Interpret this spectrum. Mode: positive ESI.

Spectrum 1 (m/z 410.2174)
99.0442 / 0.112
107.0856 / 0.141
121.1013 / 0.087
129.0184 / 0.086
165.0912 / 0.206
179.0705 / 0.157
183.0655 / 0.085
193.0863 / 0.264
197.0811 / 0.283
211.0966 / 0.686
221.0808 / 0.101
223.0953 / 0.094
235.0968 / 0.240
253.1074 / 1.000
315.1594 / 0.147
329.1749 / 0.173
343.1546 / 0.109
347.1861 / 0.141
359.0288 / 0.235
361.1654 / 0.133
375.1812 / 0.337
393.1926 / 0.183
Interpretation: Likely formula C21H28O7 ([M+NH4]+, ion C21H32NO7+). RT = 474 s

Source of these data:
Source given for the study: environmental samples
MS platform: Q Exactive
Study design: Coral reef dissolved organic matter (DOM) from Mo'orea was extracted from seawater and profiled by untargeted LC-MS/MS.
Material: seawater DOM (PPL extract)
Setting: coral reef, Mo'orea
Method: Q Exactive LC-MS/MS, PPL extract
Title: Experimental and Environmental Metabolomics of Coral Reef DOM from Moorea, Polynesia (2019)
